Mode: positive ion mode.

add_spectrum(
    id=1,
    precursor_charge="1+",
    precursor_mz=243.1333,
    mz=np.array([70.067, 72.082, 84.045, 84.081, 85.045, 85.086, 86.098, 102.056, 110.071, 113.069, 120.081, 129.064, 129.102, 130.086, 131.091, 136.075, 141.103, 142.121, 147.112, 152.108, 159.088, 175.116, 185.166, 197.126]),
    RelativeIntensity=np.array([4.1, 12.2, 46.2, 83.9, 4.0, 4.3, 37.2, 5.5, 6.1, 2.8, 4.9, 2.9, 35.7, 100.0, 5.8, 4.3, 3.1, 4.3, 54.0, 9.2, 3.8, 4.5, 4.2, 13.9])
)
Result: Composition C11H19N2O4+; not identified further. Estimated probability 0.99. Observed at 0.7 min.
Annotated peaks: 84.045 = C4H6NO+ | 84.081 = C5H10N+ | 130.086 = C6H12NO2+ | 136.075 = C8H10NO+ | 147.112 = C6H15N2O2+ (loss of C5H4O2) | 152.108 = C9H14NO+ (loss of C2H5NO3)

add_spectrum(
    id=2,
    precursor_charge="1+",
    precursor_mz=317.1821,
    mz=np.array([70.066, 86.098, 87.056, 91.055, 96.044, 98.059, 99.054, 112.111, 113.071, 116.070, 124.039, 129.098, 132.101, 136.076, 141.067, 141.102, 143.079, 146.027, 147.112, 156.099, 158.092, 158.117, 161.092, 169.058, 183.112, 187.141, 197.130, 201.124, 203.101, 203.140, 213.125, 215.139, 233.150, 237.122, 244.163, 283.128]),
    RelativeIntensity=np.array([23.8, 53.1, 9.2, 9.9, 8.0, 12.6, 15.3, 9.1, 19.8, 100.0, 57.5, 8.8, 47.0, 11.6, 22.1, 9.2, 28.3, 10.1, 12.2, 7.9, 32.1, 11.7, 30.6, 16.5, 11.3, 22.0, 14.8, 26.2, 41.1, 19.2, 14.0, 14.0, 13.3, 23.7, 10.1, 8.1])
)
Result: Likely formula C13H24N4O5 ([M+H]+, ion C13H25N4O5+). Estimated probability 0.96. Observed at 0.8 min.
Annotated peaks: 87.056 = C3H7N2O+ | 91.055 = C7H7+ | 96.044 = C5H6NO+ | 98.059 = C5H8NO+ | 113.071 = C5H9N2O+ | 116.070 = C5H10NO2+ | 124.039 = C6H6NO2+ | 132.101 = C6H14NO2+ | 136.076 = C8H10NO+ | 141.102 = C7H13N2O+ | 158.092 = C6H12N3O2+ | 158.117 = C8H16NO2+ | 161.092 = C6H13N2O3+ | 183.112 = C9H15N2O2+ | 201.124 = C9H17N2O3+ | 215.139 = C10H19N2O3+ | 233.150 = C10H21N2O4+ (loss of C3H4N2O) | 237.122 = C12H17N2O3+ (loss of CH8N2O2)

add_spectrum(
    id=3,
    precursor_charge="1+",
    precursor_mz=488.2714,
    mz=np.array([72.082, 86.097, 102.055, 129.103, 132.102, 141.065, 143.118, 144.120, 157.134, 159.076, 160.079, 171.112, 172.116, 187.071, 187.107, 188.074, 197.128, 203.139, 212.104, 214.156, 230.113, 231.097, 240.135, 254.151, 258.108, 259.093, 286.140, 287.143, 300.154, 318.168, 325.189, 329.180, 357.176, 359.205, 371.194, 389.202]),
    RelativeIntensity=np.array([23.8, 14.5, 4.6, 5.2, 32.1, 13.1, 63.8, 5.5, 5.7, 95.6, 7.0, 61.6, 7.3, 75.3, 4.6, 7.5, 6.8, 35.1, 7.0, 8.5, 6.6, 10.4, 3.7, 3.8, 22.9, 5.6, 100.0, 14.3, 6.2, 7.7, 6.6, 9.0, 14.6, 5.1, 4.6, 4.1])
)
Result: Likely formula C21H37N5O8 ([M+H]+, ion C21H38N5O8+). Estimated probability 0.93. Observed at 2.7 min.
Annotated peaks: 102.055 = C4H8NO2+ | 132.102 = C6H14NO2+ | 141.065 = C6H9N2O2+ | 143.118 = C7H15N2O+ | 157.134 = C8H17N2O+ | 159.076 = C6H11N2O3+ | 171.112 = C8H15N2O2+ | 187.071 = C7H11N2O4+ | 187.107 = C8H15N2O3+ | 197.128 = C10H17N2O2+ | 203.139 = C9H19N2O3+ | 230.113 = C9H16N3O4+ | 231.097 = C9H15N2O5+ | 258.108 = C10H16N3O5+ | 259.093 = C10H15N2O6+ | 286.140 = C12H20N3O5+ | 300.154 = C13H22N3O5+ | 329.180 = C14H25N4O5+ | 357.176 = C15H25N4O6+ | 359.205 = C18H31O7+ | 389.202 = C16H29N4O7+ (loss of C5H9NO)
Candidates for C21H37N5O8 [M+H]+, with the chance of each: CC(C)CC(NC(=O)C(C)NC(=O)C(CC(=O)O)NC(=O)C(C)NC(=O)C(N)C(C)C)C(=O)O (in silico) 0.10 | other 0.90

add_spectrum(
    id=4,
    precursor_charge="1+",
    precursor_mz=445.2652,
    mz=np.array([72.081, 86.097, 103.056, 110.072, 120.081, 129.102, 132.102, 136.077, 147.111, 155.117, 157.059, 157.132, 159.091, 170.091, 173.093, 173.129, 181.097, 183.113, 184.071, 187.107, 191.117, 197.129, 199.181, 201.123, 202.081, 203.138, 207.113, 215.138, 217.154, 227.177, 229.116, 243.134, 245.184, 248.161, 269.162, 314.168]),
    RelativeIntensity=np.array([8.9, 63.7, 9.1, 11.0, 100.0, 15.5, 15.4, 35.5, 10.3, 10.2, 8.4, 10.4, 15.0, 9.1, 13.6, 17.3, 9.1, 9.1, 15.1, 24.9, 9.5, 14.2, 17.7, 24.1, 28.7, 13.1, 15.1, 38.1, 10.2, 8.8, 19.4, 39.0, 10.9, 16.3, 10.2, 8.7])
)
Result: Likely formula C20H36N4O7 ([M+H]+, ion C20H37N4O7+). Estimated probability 0.91. Observed at 3.0 min.
Annotated peaks: 72.081 = C4H10N+ | 86.097 = C5H12N+ | 110.072 = C5H8N3+ | 132.102 = C6H14NO2+ | 155.117 = C8H15N2O+ | 157.132 = C8H17N2O+ | 159.091 = C10H11N2+ | 173.093 = C7H13N2O3+ | 173.129 = C8H17N2O2+ | 181.097 = C9H13N2O2+ | 183.113 = C9H15N2O2+ | 184.071 = C7H10N3O3+ | 187.107 = C8H15N2O3+ | 191.117 = C11H15N2O+ | 197.129 = C10H17N2O2+ | 199.181 = C11H23N2O+ | 201.123 = C9H17N2O3+ | 202.081 = C7H12N3O4+ | 203.138 = C9H19N2O3+ | 207.113 = C11H15N2O2+ | 215.138 = C10H19N2O3+ | 217.154 = C10H21N2O3+ | 243.134 = C11H19N2O4+ | 248.161 = C10H22N3O4+ | 269.162 = C14H23NO4+•

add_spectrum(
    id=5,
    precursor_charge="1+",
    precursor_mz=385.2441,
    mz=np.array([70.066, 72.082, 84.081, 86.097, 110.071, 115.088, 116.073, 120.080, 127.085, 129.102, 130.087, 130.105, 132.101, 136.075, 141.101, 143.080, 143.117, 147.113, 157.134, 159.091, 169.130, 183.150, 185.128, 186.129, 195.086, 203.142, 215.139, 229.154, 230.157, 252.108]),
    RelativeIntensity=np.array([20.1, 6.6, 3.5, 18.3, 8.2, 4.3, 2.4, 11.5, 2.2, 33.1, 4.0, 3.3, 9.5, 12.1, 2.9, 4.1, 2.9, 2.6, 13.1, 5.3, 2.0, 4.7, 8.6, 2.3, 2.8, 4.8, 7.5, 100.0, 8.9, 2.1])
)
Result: Likely formula C18H32N4O5 ([M+H]+, ion C18H33N4O5+). Estimated probability 0.97. Observed at 3.0 min.
Annotated peaks: 86.097 = C5H12N+ | 110.071 = C5H8N3+ | 157.134 = C8H17N2O+ | 159.091 = C10H11N2+ | 185.128 = C9H17N2O2+ | 215.139 = C10H19N2O3+ | 229.154 = C11H21N2O3+
Candidates for C18H32N4O5 [M+H]+, with the chance of each: CCC(C)C(NC(=O)C1CCCN1C(=O)C(NC(=O)CN)C(C)C)C(=O)O (in silico) 0.12 | CC(C)CC(NC(=O)C1CCCN1C(=O)C(NC(=O)CN)C(C)C)C(=O)O (in silico) 0.05 | other 0.83

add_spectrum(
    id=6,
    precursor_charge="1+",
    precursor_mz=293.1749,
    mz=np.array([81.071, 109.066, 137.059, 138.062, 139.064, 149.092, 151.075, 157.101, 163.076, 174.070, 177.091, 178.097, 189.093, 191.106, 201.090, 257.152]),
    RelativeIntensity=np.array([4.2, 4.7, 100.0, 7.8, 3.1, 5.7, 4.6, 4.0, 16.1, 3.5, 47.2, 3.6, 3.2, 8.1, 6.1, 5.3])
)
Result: Likely formula C17H24O4 ([M+H]+, ion C17H25O4+). Estimated probability 0.98. Observed at 4.4 min.
Annotated peaks: 109.066 = C7H9O+ | 137.059 = C8H9O2+ | 151.075 = C9H11O2+ | 177.091 = C11H13O2+ | 191.106 = C12H15O2+ | 257.152 = C17H21O2+ (loss of 2 H2O)
Candidates for C17H24O4 [M+H]+, with the chance of each: Cc1cc(O)cc2c1OC(C)(CCCC(C)C(=O)O)CC2 0.12 | Cc1cc(O)cc2c1OC(C)(CCC=C(CO)CO)CC2 0.07 | other 0.81

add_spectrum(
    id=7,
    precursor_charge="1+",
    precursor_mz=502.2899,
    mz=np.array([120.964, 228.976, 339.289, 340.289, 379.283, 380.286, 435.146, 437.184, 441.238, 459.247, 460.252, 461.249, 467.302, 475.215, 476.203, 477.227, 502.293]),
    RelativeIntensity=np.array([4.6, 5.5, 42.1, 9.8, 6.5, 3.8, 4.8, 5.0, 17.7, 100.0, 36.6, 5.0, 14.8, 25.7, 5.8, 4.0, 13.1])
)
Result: Likely formula C23H46NO7P ([M+Na]+, ion C23H46NNaO7P+). Estimated probability 0.98. Observed at 6.6 min.
Annotated peaks: 339.289 = C21H39O3+ | 379.283 = C21H40NaO4+ | 441.238 = C21H39NaO6P+ (loss of C2H7NO) | 459.247 = C21H41NaO7P+ (loss of C2H5N) | 502.293 = C23H46NNaO7P+ (precursor)

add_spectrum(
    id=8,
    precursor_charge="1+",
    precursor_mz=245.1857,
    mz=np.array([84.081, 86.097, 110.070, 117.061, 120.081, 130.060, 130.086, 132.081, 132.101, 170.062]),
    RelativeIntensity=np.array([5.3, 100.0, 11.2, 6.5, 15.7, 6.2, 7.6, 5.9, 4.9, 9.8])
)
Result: Likely formula C12H24N2O3 ([M+H]+, ion C12H25N2O3+). Estimated probability 0.96. Observed at 2.7 min.
Annotated peaks: 84.081 = C5H10N+ | 86.097 = C5H12N+ | 130.086 = C6H12NO2+ | 132.081 = C9H10N+ | 132.101 = C6H14NO2+

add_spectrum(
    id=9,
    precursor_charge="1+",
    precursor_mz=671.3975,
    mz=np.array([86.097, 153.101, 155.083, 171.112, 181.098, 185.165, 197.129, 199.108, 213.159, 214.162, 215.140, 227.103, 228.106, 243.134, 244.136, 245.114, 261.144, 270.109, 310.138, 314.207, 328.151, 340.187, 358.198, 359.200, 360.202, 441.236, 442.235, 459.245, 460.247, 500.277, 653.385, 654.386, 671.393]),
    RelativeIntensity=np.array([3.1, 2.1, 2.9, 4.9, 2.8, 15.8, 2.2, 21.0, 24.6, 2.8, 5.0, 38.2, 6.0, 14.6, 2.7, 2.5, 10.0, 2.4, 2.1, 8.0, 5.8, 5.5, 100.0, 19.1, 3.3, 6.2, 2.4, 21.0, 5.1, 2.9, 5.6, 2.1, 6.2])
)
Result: Likely formula C31H54N6O10 ([M+H]+, ion C31H55N6O10+). Estimated probability 0.94. Observed at 3.5 min.
Annotated peaks: 171.112 = C8H15N2O2+ | 185.165 = C10H21N2O+ | 199.108 = C9H15N2O3+ | 213.159 = C11H21N2O2+ | 227.103 = C10H15N2O4+ | 243.134 = C11H19N2O4+ | 261.144 = C11H21N2O5+ | 314.207 = C15H28N3O4+ | 340.187 = C16H26N3O5+ | 358.198 = C16H28N3O6+ | 459.245 = C20H35N4O8+ | 653.385 = C31H53N6O9+ (loss of H2O) | 671.393 = C31H55N6O10+ (precursor)

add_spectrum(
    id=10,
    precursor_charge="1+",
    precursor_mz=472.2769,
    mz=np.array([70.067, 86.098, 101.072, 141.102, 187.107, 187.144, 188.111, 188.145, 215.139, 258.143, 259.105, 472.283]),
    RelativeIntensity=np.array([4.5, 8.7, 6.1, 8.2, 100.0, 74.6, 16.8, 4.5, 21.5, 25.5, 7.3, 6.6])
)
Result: Composition C21H38N5O7+; not identified further. Estimated probability 0.96. Observed at 1.8 min.
Annotated peaks: 141.102 = C7H13N2O+ | 187.107 = C8H15N2O3+ | 187.144 = C9H19N2O2+ | 215.139 = C10H19N2O3+

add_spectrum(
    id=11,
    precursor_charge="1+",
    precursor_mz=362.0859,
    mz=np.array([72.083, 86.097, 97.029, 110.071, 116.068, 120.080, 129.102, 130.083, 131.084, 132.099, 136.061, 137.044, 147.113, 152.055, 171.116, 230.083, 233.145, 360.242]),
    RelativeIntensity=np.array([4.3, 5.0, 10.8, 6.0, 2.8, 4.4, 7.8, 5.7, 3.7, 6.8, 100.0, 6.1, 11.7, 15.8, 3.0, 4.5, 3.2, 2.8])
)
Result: Likely formula C11H16N5O7P ([M+H]+, ion C11H17N5O7P+). Estimated probability 0.94. Observed at 0.3 min.
Annotated peaks: 86.097 = C5H12N+ | 97.029 = C5H5O2+ | 110.071 = C5H8N3+ | 136.061 = C5H6N5+
Candidates for C11H16N5O7P [M+H]+, with the chance of each: COP(=O)(O)OCC1OC(n2cnc3c(N)ncnc32)C(O)C1O 0.11 | other 0.89

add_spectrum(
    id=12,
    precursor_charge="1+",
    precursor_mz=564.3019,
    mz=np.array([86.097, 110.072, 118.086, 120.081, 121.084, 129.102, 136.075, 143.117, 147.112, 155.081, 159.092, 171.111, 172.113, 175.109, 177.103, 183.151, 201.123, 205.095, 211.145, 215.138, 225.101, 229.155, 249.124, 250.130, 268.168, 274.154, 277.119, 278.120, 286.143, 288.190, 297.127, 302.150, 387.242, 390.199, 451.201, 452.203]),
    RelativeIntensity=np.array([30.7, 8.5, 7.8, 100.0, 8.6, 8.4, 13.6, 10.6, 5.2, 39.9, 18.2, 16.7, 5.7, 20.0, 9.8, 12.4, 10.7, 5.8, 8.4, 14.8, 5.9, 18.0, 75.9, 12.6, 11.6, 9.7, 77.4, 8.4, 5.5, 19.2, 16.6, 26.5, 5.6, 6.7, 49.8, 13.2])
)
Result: Likely formula C27H41N5O8 ([M+H]+, ion C27H42N5O8+). Estimated probability 0.93. Observed at 3.6 min.
Annotated peaks: 86.097 = C5H12N+ | 110.072 = C5H8N3+ | 118.086 = C5H12NO2+ | 136.075 = C8H10NO+ | 143.117 = C7H15N2O+ | 155.081 = C7H11N2O2+ | 159.092 = C10H11N2+ | 201.123 = C9H17N2O3+ | 225.101 = C14H13N2O+ | 229.155 = C11H21N2O3+ | 268.168 = C18H22NO+ | 274.154 = C15H20N3O2+ | 277.119 = C14H17N2O4+ | 286.143 = C17H20NO3+ | 288.190 = C13H26N3O4+ | 297.127 = C22H17O+ | 302.150 = C16H20N3O3+ | 387.242 = C26H31N2O+
Candidates for C27H41N5O8 [M+H]+, with the chance of each: CC(C)CC(NC(=O)C(CCC(=O)O)NC(=O)C(N)Cc1ccccc1)C(=O)NCC(=O)NC(C(=O)O)C(C)C (in silico) 0.12 | other 0.88

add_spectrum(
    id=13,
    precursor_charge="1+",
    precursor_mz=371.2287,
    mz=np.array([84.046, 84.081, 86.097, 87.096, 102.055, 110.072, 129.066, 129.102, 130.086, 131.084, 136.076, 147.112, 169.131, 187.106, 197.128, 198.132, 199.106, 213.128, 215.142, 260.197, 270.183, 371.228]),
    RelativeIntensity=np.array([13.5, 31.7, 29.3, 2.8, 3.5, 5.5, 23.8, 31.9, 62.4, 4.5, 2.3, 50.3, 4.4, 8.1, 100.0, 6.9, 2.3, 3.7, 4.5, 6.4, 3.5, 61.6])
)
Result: Composition C17H31N4O5+; not identified further. Likely class: Polypeptides. Estimated probability 1.00. Observed at 0.8 min.
Annotated peaks: 84.081 = C5H10N+ | 86.097 = C5H12N+ | 129.066 = C5H9N2O2+ | 130.086 = C6H12NO2+ | 147.112 = C6H15N2O2+ | 197.128 = C10H17N2O2+ | 215.142 = C15H19O+ | 260.197 = C12H26N3O3+ | 371.228 = C17H31N4O5+ (precursor)
Candidates, with the chance of each: Pyroglutamylisoleucyllysine, CCC(C)C(NC(=O)C1CCC(=O)N1)C(=O)NC(CCCCN)C(=O)O as [M+H]+ 0.21 | PyroGlu-Leu-Lys, CC(C)CC(NC(=O)C1CCC(=O)N1)C(=O)NC(CCCCN)C(=O)O as [M+H]+ 0.07 | glutamylisoleucyllysine, CCC(C)C(NC(=O)C(N)CCC(=O)O)C(=O)NC(CCCCN)C(=O)O as [M+H-H2O]+ 0.04 | glutamylleucyllysine, CC(C)CC(NC(=O)C(N)CCC(=O)O)C(=O)NC(CCCCN)C(=O)O as [M+H-H2O]+ 0.04 | other 0.64

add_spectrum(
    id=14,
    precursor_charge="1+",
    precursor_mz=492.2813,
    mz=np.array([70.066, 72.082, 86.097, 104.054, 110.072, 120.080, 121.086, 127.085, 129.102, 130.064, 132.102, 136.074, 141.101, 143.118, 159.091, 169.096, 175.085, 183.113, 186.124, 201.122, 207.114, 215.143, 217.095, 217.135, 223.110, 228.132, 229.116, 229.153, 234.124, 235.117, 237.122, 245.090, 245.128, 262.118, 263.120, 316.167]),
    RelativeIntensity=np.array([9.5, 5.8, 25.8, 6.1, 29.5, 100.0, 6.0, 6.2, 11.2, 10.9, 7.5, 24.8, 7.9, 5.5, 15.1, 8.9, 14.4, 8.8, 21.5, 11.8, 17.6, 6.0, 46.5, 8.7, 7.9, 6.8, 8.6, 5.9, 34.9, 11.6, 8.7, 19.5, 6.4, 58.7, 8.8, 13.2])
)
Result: Likely formula C24H37N5O6 ([M+H]+, ion C24H38N5O6+). Estimated probability 0.92. Observed at 3.5 min.
Annotated peaks: 72.082 = C4H10N+ | 86.097 = C5H12N+ | 130.064 = C9H8N+ | 132.102 = C6H14NO2+ | 136.074 = C6H8N4+• | 143.118 = C7H15N2O+ | 159.091 = C10H11N2+ | 169.096 = C8H13N2O2+ | 175.085 = C8H9N5+• | 183.113 = C9H15N2O2+ | 186.124 = C8H16N3O2+ | 215.143 = C15H19O+ | 217.095 = C10H11N5O+• | 234.124 = C12H16N3O2+ | 235.117 = C10H19O6+ | 237.122 = C12H17N2O3+ | 245.090 = C11H11N5O2+• | 245.128 = C14H17N2O2+ | 262.118 = C13H16N3O3+ | 316.167 = C19H24O4+•
Candidates for C24H37N5O6 [M+H]+, with the chance of each: CCC(C)C(NC(=O)C(NC(=O)C(CC(N)=O)NC(=O)C(N)Cc1ccccc1)C(C)C)C(=O)O (in silico) 0.09 | CC(C)CC(NC(=O)C(NC(=O)C(CC(N)=O)NC(=O)C(N)Cc1ccccc1)C(C)C)C(=O)O (in silico) 0.07 | other 0.84

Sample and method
Source: Mus musculus
Instrument: impact
Method: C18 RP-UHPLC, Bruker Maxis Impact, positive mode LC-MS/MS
